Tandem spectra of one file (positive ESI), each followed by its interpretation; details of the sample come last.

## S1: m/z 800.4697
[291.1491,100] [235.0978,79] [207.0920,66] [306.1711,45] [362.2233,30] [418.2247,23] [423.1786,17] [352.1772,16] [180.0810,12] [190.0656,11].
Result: No confident match or formula. Elutes at 7.4 min.

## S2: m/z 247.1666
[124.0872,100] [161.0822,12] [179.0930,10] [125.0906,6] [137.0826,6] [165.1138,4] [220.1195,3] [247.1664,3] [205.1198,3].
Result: Composition C12H19N6+; not identified further. Estimated probability 0.97. Elutes at 7.4 min.
Peak formulas, by exact mass: 247.1664: C12H19N6+ (precursor) | 161.0822: C8H9N4+ loss of C4H10N2 | 137.0826: C6H9N4+ | 124.0872: C6H10N3+

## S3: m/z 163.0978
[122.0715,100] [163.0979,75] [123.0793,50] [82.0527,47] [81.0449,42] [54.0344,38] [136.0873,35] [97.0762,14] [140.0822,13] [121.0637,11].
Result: Composition C8H11N4+; not identified further. Estimated probability 1.00. Elutes at 7.5 min.
Peak formulas, by exact mass: 163.0979: C8H11N4+ (precursor) | 136.0873: C7H10N3+ loss of HCN | 123.0793: C6H9N3+• | 122.0715: C6H8N3+ loss of C2H3N | 121.0637: C6H7N3+• | 97.0762: C5H9N2+ loss of C3H2N2 | 81.0449: C4H5N2+ loss of C4H6N2 | 54.0344: C3H4N+

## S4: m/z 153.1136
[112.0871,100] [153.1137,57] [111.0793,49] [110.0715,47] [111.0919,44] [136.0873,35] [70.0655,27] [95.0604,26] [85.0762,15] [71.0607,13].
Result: Composition C7H13N4+; not identified further. Estimated probability 0.98. Elutes at 7.5 min.
Peak formulas, by exact mass: 153.1137: C7H13N4+ (precursor) | 136.0873: C7H10N3+ loss of NH3 | 112.0871: C5H10N3+ loss of C2H3N | 111.0919: C6H11N2+ loss of CH2N2 | 110.0715: C5H8N3+ loss of C2H5N | 95.0604: C5H7N2+ loss of C2H6N2 | 85.0762: C4H9N2+ loss of C3H4N2 | 71.0607: C3H7N2+ loss of C4H6N2 | 70.0655: C4H8N+ loss of C3H5N3

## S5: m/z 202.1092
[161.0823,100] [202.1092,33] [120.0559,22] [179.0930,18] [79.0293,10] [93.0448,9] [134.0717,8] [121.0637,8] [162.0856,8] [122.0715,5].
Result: Composition C10H12N5+; not identified further. Estimated probability 0.99. Elutes at 7.5 min.
Peak formulas, by exact mass: 202.1092: C10H12N5+ (precursor) | 161.0823: C8H9N4+ loss of C2H3N | 134.0717: C7H8N3+ loss of C3H4N2 | 122.0715: C6H8N3+ loss of C4H4N2 | 120.0559: C6H6N3+ loss of C4H6N2 | 93.0448: C5H5N2+ | 79.0293: C4H3N2+

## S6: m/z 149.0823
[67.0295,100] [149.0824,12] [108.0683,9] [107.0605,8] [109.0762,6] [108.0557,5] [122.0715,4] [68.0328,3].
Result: Composition C7H9N4+; not identified further. Estimated probability 1.00. Elutes at 7.5 min.
Peak formulas, by exact mass: 149.0824: C7H9N4+ (precursor) | 122.0715: C6H8N3+ loss of HCN | 109.0762: C6H9N2+ loss of CN2 | 108.0557: C5H6N3+ loss of C2H3N | 107.0605: C6H7N2+ loss of CH2N2 | 67.0295: C3H3N2+ loss of C4H6N2

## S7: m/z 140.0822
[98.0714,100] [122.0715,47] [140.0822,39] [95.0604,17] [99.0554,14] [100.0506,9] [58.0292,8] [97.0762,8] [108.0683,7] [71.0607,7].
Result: C6H10N3O+; most likely C6H9N3O as [M+H]+. No structure assigned. Estimated probability 0.85. Elutes at 7.5 min.
Peak formulas, by exact mass: 140.0822: C6H10N3O+ (precursor) | 122.0715: C6H8N3+ loss of H2O | 100.0506: C3H6N3O+ loss of C3H4 | 99.0554: C4H7N2O+ loss of C2H3N | 98.0714: C4H8N3+ loss of C2H2O | 97.0762: C5H9N2+ loss of HNCO | 95.0604: C5H7N2+ loss of CH3NO | 71.0607: C3H7N2+ loss of C3H3NO | 58.0292: C2H4NO+ loss of C4H6N2

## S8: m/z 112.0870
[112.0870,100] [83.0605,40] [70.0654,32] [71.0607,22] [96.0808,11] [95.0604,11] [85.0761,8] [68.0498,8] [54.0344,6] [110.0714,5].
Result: Composition C5H10N3+; not identified further. Estimated probability 1.00. Elutes at 7.5 min.
Peak formulas, by exact mass: 112.0870: C5H10N3+ (precursor) | 95.0604: C5H7N2+ loss of NH3 | 85.0761: C4H9N2+ loss of HCN | 83.0605: C4H7N2+ loss of CH3N | 71.0607: C3H7N2+ loss of C2H3N | 70.0654: C4H8N+ loss of CH2N2 | 68.0498: C4H6N+ loss of CH4N2 | 54.0344: C3H4N+ loss of C2H6N2

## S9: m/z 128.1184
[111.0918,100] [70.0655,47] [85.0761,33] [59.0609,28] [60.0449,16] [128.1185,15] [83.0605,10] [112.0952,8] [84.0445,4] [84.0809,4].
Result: Composition C6H14N3+; not identified further. Estimated probability 1.00. Elutes at 7.5 min.
Ranked candidates for C6H13N3 [M+H]+: 2-(2-methyl-4,5-dihydroimidazol-1-yl)ethanamine, CC1=NCCN1CCN, p=0.10 | none of these, p=0.90
Peak formulas, by exact mass: 128.1185: C6H14N3+ (precursor) | 111.0918: C6H11N2+ loss of NH3 | 85.0761: C4H9N2+ loss of C2H5N | 84.0809: C5H10N+ loss of CH4N2 | 83.0605: C4H7N2+ loss of C2H7N | 70.0655: C4H8N+ loss of C2H6N2 | 59.0609: C2H7N2+ loss of C4H7N

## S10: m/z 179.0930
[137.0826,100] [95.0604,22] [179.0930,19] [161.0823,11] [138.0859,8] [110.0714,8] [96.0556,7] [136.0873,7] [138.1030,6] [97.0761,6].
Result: Composition C8H11N4O+; not identified further. Estimated probability 0.96. Elutes at 7.6 min.
Peak formulas, by exact mass: 179.0930: C8H11N4O+ (precursor) | 161.0823: C8H9N4+ loss of H2O | 137.0826: C6H9N4+ loss of C2H2O | 136.0873: C7H10N3+ loss of HNCO | 110.0714: C5H8N3+ loss of C3H3NO | 97.0761: C5H9N2+ loss of C3H2N2O | 96.0556: C4H6N3+ loss of C4H5NO | 95.0604: C5H7N2+ loss of C3H4N2O

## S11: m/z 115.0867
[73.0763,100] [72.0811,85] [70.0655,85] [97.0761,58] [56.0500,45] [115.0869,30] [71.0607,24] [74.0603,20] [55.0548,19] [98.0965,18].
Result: C5H11N2O+; most likely C5H10N2O as [M+H]+. No structure assigned. Estimated probability 0.91. Elutes at 7.6 min.
Peak formulas, by exact mass: 115.0869: C5H11N2O+ (precursor) | 97.0761: C5H9N2+ loss of H2O | 74.0603: C3H8NO+ loss of C2H3N | 73.0763: C3H9N2+ loss of C2H2O | 72.0811: C4H10N+ loss of HNCO | 71.0607: C3H7N2+ loss of C2H4O | 70.0655: C4H8N+ loss of CH3NO | 56.0500: C3H6N+ loss of C2H5NO | 55.0548: C4H7+ loss of CH4N2O

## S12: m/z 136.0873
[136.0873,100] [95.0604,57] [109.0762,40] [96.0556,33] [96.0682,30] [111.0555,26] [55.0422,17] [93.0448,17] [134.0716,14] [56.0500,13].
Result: Composition C7H10N3+; not identified further. Estimated probability 0.94. Elutes at 7.7 min.
Peak formulas, by exact mass: 136.0873: C7H10N3+ (precursor) | 109.0762: C6H9N2+ loss of HCN | 96.0556: C4H6N3+ loss of C3H4 | 95.0604: C5H7N2+ loss of C2H3N | 93.0448: C5H5N2+ loss of C2H5N | 56.0500: C3H6N+ loss of C4H4N2

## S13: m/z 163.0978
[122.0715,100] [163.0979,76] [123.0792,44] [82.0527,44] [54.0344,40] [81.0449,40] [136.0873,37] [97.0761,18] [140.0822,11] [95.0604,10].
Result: Composition C8H11N4+; not identified further. Estimated probability 1.00. Elutes at 7.7 min.
Peak formulas, by exact mass: 163.0979: C8H11N4+ (precursor) | 136.0873: C7H10N3+ loss of HCN | 123.0792: C6H9N3+• | 122.0715: C6H8N3+ loss of C2H3N | 97.0761: C5H9N2+ loss of C3H2N2 | 95.0604: C5H7N2+ loss of C3H4N2 | 81.0449: C4H5N2+ loss of C4H6N2 | 54.0344: C3H4N+

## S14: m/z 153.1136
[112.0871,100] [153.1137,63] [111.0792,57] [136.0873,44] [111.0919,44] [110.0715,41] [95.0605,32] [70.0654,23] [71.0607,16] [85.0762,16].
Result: Composition C7H13N4+; not identified further. Estimated probability 0.98. Elutes at 7.7 min.
Peak formulas, by exact mass: 153.1137: C7H13N4+ (precursor) | 136.0873: C7H10N3+ loss of NH3 | 112.0871: C5H10N3+ loss of C2H3N | 111.0919: C6H11N2+ loss of CH2N2 | 110.0715: C5H8N3+ loss of C2H5N | 95.0605: C5H7N2+ loss of C2H6N2 | 85.0762: C4H9N2+ loss of C3H4N2 | 71.0607: C3H7N2+ loss of C4H6N2 | 70.0654: C4H8N+ loss of C3H5N3

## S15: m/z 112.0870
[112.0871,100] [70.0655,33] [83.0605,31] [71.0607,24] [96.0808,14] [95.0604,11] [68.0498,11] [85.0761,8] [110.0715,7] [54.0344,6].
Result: Composition C5H10N3+; not identified further. Estimated probability 1.00. Elutes at 7.7 min.
Peak formulas, by exact mass: 112.0871: C5H10N3+ (precursor) | 95.0604: C5H7N2+ loss of NH3 | 85.0761: C4H9N2+ loss of HCN | 83.0605: C4H7N2+ loss of CH3N | 71.0607: C3H7N2+ loss of C2H3N | 70.0655: C4H8N+ loss of CH2N2 | 68.0498: C4H6N+ loss of CH4N2 | 54.0344: C3H4N+ loss of C2H6N2

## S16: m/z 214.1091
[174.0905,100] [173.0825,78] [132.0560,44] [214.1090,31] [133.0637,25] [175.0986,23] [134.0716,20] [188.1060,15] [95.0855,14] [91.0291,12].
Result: Composition C11H12N5+; not identified further. Estimated probability 0.96. Elutes at 7.8 min.
Peak formulas, by exact mass: 214.1090: C11H12N5+ (precursor) | 188.1060: C10H12N4+• | 175.0986: C9H11N4+ loss of C2HN | 174.0905: C9H10N4+• | 173.0825: C9H9N4+ loss of C2H3N | 134.0716: C7H8N3+ loss of C4H4N2 | 133.0637: C7H7N3+• | 132.0560: C7H6N3+ loss of C4H6N2 | 91.0291: C5H3N2+

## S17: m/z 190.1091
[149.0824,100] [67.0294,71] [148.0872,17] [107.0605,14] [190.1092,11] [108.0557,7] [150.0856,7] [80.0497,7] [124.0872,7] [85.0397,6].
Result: Composition C9H12N5+; not identified further. Estimated probability 0.99. Elutes at 7.8 min.
Peak formulas, by exact mass: 190.1092: C9H12N5+ (precursor) | 149.0824: C7H9N4+ loss of C2H3N | 148.0872: C8H10N3+ loss of CH2N2 | 124.0872: C6H10N3+ loss of C3H2N2 | 108.0557: C5H6N3+ loss of C4H6N2 | 107.0605: C6H7N2+ loss of C3H5N3 | 80.0497: C5H6N+ | 67.0294: C3H3N2+

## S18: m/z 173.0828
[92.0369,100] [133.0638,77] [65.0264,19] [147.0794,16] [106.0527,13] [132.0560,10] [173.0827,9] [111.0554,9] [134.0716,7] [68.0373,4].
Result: Composition C9H9N4+; not identified further. Possibly formed in the source. Estimated probability 0.92. Elutes at 7.8 min.
Peak formulas, by exact mass: 173.0827: C9H9N4+ (precursor) | 147.0794: C8H9N3+• | 134.0716: C7H8N3+ loss of C2HN | 133.0638: C7H7N3+• | 132.0560: C7H6N3+ loss of C2H3N | 106.0527: C6H6N2+• | 92.0369: C5H4N2+• | 65.0264: C4H3N+•

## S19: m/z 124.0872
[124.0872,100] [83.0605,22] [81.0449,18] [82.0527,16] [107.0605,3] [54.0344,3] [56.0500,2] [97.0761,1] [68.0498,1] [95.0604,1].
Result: Composition C6H10N3+; not identified further. Estimated probability 1.00. Elutes at 7.8 min.
Peak formulas, by exact mass: 124.0872: C6H10N3+ (precursor) | 107.0605: C6H7N2+ loss of NH3 | 97.0761: C5H9N2+ loss of HCN | 95.0604: C5H7N2+ loss of CH3N | 83.0605: C4H7N2+ loss of C2H3N | 81.0449: C4H5N2+ loss of C2H5N | 68.0498: C4H6N+ loss of C2H4N2 | 56.0500: C3H6N+ loss of C3H4N2 | 54.0344: C3H4N+ loss of C3H6N2

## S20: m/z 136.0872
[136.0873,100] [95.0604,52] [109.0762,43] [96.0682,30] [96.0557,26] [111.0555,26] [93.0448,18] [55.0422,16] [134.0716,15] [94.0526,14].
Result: Composition C7H10N3+; not identified further. Estimated probability 0.94. Elutes at 7.8 min.
Peak formulas, by exact mass: 136.0873: C7H10N3+ (precursor) | 109.0762: C6H9N2+ loss of HCN | 96.0557: C4H6N3+ loss of C3H4 | 95.0604: C5H7N2+ loss of C2H3N | 94.0526: C5H6N2+• | 93.0448: C5H5N2+ loss of C2H5N

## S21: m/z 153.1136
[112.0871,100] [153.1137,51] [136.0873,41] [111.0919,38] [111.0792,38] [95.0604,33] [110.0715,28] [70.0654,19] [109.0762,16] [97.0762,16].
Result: Composition C7H13N4+; not identified further. Estimated probability 1.00. Elutes at 7.9 min.
Peak formulas, by exact mass: 153.1137: C7H13N4+ (precursor) | 136.0873: C7H10N3+ loss of NH3 | 112.0871: C5H10N3+ loss of C2H3N | 111.0919: C6H11N2+ loss of CH2N2 | 110.0715: C5H8N3+ loss of C2H5N | 109.0762: C6H9N2+ loss of CH4N2 | 97.0762: C5H9N2+ loss of C2H4N2 | 95.0604: C5H7N2+ loss of C2H6N2 | 70.0654: C4H8N+ loss of C3H5N3

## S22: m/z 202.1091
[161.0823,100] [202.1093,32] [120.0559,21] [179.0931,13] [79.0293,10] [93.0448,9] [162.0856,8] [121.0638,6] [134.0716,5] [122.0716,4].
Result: Composition C10H12N5+; not identified further. Estimated probability 0.99. Elutes at 7.9 min.
Peak formulas, by exact mass: 202.1093: C10H12N5+ (precursor) | 161.0823: C8H9N4+ loss of C2H3N | 134.0716: C7H8N3+ loss of C3H4N2 | 122.0716: C6H8N3+ loss of C4H4N2 | 120.0559: C6H6N3+ loss of C4H6N2 | 93.0448: C5H5N2+ | 79.0293: C4H3N2+

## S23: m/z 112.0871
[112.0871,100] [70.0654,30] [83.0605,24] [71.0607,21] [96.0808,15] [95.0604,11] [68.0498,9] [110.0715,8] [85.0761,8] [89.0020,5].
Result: Composition C5H10N3+; not identified further. Estimated probability 1.00. Elutes at 7.9 min.
Peak formulas, by exact mass: 112.0871: C5H10N3+ (precursor) | 95.0604: C5H7N2+ loss of NH3 | 85.0761: C4H9N2+ loss of HCN | 83.0605: C4H7N2+ loss of CH3N | 71.0607: C3H7N2+ loss of C2H3N | 70.0654: C4H8N+ loss of CH2N2 | 68.0498: C4H6N+ loss of CH4N2

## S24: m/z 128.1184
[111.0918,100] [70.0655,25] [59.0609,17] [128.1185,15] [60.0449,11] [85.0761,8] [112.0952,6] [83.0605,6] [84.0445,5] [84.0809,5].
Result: Composition C6H14N3+; not identified further. Estimated probability 1.00. Elutes at 7.9 min.
Ranked candidates for C6H13N3 [M+H]+: 2-(2-methyl-4,5-dihydroimidazol-1-yl)ethanamine, CC1=NCCN1CCN, p=0.10 | none of these, p=0.90
Peak formulas, by exact mass: 128.1185: C6H14N3+ (precursor) | 111.0918: C6H11N2+ loss of NH3 | 85.0761: C4H9N2+ loss of C2H5N | 84.0809: C5H10N+ loss of CH4N2 | 83.0605: C4H7N2+ loss of C2H7N | 70.0655: C4H8N+ loss of C2H6N2 | 59.0609: C2H7N2+ loss of C4H7N

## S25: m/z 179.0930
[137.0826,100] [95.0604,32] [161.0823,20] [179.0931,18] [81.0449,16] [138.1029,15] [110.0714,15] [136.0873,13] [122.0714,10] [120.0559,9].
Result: Composition C8H11N4O+; not identified further. Estimated probability 0.96. Elutes at 7.9 min.
Peak formulas, by exact mass: 179.0931: C8H11N4O+ (precursor) | 161.0823: C8H9N4+ loss of H2O | 137.0826: C6H9N4+ loss of C2H2O | 136.0873: C7H10N3+ loss of HNCO | 122.0714: C6H8N3+ loss of C2H3NO | 120.0559: C6H6N3+ loss of C2H5NO | 110.0714: C5H8N3+ loss of C3H3NO | 95.0604: C5H7N2+ loss of C3H4N2O | 81.0449: C4H5N2+ loss of C4H6N2O

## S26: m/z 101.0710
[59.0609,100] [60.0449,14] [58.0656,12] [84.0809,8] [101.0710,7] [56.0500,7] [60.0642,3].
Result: C4H9N2O+; most likely C4H8N2O as [M+H]+. No structure assigned. Estimated probability 0.81. Elutes at 8.0 min.
Peak formulas, by exact mass: 101.0710: C4H9N2O+ (precursor) | 60.0449: C2H6NO+ loss of C2H3N | 59.0609: C2H7N2+ loss of C2H2O | 58.0656: C3H8N+ loss of HNCO | 56.0500: C3H6N+ loss of CH3NO

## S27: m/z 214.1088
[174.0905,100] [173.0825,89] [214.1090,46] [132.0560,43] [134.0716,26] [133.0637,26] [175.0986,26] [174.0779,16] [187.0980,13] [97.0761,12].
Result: Composition C11H12N5+; not identified further. Estimated probability 0.96. Elutes at 8.0 min.
Peak formulas, by exact mass: 214.1090: C11H12N5+ (precursor) | 187.0980: C10H11N4+ loss of HCN | 175.0986: C9H11N4+ loss of C2HN | 174.0905: C9H10N4+• | 174.0779: C8H8N5+ loss of C3H4 | 173.0825: C9H9N4+ loss of C2H3N | 134.0716: C7H8N3+ loss of C4H4N2 | 133.0637: C7H7N3+• | 132.0560: C7H6N3+ loss of C4H6N2 | 97.0761: C5H9N2+

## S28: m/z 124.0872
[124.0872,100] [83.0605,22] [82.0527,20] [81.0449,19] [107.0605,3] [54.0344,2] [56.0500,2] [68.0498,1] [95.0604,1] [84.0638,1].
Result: Composition C6H10N3+; not identified further. Estimated probability 1.00. Elutes at 8.0 min.
Peak formulas, by exact mass: 124.0872: C6H10N3+ (precursor) | 107.0605: C6H7N2+ loss of NH3 | 95.0604: C5H7N2+ loss of CH3N | 83.0605: C4H7N2+ loss of C2H3N | 81.0449: C4H5N2+ loss of C2H5N | 68.0498: C4H6N+ loss of C2H4N2 | 56.0500: C3H6N+ loss of C3H4N2 | 54.0344: C3H4N+ loss of C3H6N2

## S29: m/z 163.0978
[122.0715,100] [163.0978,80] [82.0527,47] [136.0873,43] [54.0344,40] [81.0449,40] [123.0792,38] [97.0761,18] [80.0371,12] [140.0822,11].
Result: Composition C8H11N4+; not identified further. Estimated probability 1.00. Elutes at 8.0 min.
Peak formulas, by exact mass: 163.0978: C8H11N4+ (precursor) | 136.0873: C7H10N3+ loss of HCN | 123.0792: C6H9N3+• | 122.0715: C6H8N3+ loss of C2H3N | 97.0761: C5H9N2+ loss of C3H2N2 | 81.0449: C4H5N2+ loss of C4H6N2 | 80.0371: C4H4N2+• | 54.0344: C3H4N+

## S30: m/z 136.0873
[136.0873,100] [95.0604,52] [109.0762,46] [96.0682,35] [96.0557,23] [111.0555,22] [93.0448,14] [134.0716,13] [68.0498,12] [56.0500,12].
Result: Composition C7H10N3+; not identified further. Estimated probability 0.94. Elutes at 8.0 min.
Peak formulas, by exact mass: 136.0873: C7H10N3+ (precursor) | 109.0762: C6H9N2+ loss of HCN | 96.0557: C4H6N3+ loss of C3H4 | 95.0604: C5H7N2+ loss of C2H3N | 93.0448: C5H5N2+ loss of C2H5N | 68.0498: C4H6N+ loss of C3H4N2 | 56.0500: C3H6N+ loss of C4H4N2

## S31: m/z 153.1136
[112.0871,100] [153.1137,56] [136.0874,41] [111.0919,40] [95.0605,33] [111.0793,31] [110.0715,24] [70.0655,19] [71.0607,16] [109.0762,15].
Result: Composition C7H13N4+; not identified further. Estimated probability 0.99. Elutes at 8.0 min.
Peak formulas, by exact mass: 153.1137: C7H13N4+ (precursor) | 136.0874: C7H10N3+ loss of NH3 | 112.0871: C5H10N3+ loss of C2H3N | 111.0919: C6H11N2+ loss of CH2N2 | 110.0715: C5H8N3+ loss of C2H5N | 109.0762: C6H9N2+ loss of CH4N2 | 95.0605: C5H7N2+ loss of C2H6N2 | 71.0607: C3H7N2+ loss of C4H6N2 | 70.0655: C4H8N+ loss of C3H5N3

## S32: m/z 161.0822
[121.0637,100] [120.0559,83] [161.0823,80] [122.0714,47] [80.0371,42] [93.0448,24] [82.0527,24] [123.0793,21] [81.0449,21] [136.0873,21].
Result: Composition C8H9N4+; not identified further. Estimated probability 1.00. Elutes at 8.0 min.
Peak formulas, by exact mass: 161.0823: C8H9N4+ (precursor) | 122.0714: C6H8N3+ loss of C2HN | 121.0637: C6H7N3+• | 120.0559: C6H6N3+ loss of C2H3N | 93.0448: C5H5N2+ loss of C3H4N2 | 81.0449: C4H5N2+ loss of C4H4N2 | 80.0371: C4H4N2+•

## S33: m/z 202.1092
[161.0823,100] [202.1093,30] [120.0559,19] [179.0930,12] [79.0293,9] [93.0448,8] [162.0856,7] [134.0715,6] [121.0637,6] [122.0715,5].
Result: Composition C10H12N5+; not identified further. Estimated probability 0.99. Elutes at 8.0 min.
Peak formulas, by exact mass: 202.1093: C10H12N5+ (precursor) | 161.0823: C8H9N4+ loss of C2H3N | 134.0715: C7H8N3+ loss of C3H4N2 | 122.0715: C6H8N3+ loss of C4H4N2 | 120.0559: C6H6N3+ loss of C4H6N2 | 93.0448: C5H5N2+ | 79.0293: C4H3N2+

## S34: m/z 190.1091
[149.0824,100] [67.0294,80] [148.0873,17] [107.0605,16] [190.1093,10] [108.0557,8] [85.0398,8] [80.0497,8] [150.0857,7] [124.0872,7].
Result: Composition C9H12N5+; not identified further. Estimated probability 0.99. Elutes at 8.1 min.
Peak formulas, by exact mass: 190.1093: C9H12N5+ (precursor) | 149.0824: C7H9N4+ loss of C2H3N | 148.0873: C8H10N3+ loss of CH2N2 | 124.0872: C6H10N3+ loss of C3H2N2 | 108.0557: C5H6N3+ loss of C4H6N2 | 107.0605: C6H7N2+ loss of C3H5N3 | 80.0497: C5H6N+ | 67.0294: C3H3N2+

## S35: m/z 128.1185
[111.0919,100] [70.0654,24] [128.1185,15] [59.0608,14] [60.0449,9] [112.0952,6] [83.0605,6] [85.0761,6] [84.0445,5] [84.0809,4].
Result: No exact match. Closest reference: 1-Methylhistamine, Cn1cnc(CCN)c1 ([M+H]+ 126.1026), shifted by +2.0157 (+H2). Formula C6H13N3, [M+H]+. Treat the relationship as a lead only. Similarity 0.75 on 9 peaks. Elutes at 8.1 min.
Peak formulas, by exact mass: 128.1185: C6H14N3+ (precursor) | 111.0919: C6H11N2+ loss of NH3 | 84.0809: C5H10N+ loss of CH4N2 | 83.0605: C4H7N2+ loss of C2H7N | 70.0654: C4H8N+ loss of C2H6N2

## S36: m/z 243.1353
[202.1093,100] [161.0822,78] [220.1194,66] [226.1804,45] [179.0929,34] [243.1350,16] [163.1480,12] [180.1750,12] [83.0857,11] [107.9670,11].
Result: Composition C12H15N6+; not identified further. This ion alone may not settle the call. Estimated probability 0.97. Elutes at 8.1 min.
Peak formulas, by exact mass: 243.1350: C12H15N6+ (precursor) | 202.1093: C10H12N5+ loss of C2H3N | 161.0822: C8H9N4+ loss of C4H6N2 | 83.0857: C6H11+

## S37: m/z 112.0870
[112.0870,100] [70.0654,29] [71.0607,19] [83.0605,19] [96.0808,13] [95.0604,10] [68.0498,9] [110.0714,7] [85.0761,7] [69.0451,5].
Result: Composition C5H10N3+; not identified further. Estimated probability 1.00. Elutes at 8.1 min.
Peak formulas, by exact mass: 112.0870: C5H10N3+ (precursor) | 95.0604: C5H7N2+ loss of NH3 | 85.0761: C4H9N2+ loss of HCN | 83.0605: C4H7N2+ loss of CH3N | 71.0607: C3H7N2+ loss of C2H3N | 70.0654: C4H8N+ loss of CH2N2 | 69.0451: C3H5N2+ loss of C2H5N | 68.0498: C4H6N+ loss of CH4N2

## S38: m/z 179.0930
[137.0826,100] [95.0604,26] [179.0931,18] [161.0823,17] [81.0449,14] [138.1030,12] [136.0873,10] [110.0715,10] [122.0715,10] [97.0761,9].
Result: Composition C8H11N4O+; not identified further. Estimated probability 0.96. Elutes at 8.1 min.
Peak formulas, by exact mass: 179.0931: C8H11N4O+ (precursor) | 161.0823: C8H9N4+ loss of H2O | 137.0826: C6H9N4+ loss of C2H2O | 136.0873: C7H10N3+ loss of HNCO | 122.0715: C6H8N3+ loss of C2H3NO | 110.0715: C5H8N3+ loss of C3H3NO | 97.0761: C5H9N2+ loss of C3H2N2O | 95.0604: C5H7N2+ loss of C3H4N2O | 81.0449: C4H5N2+ loss of C4H6N2O

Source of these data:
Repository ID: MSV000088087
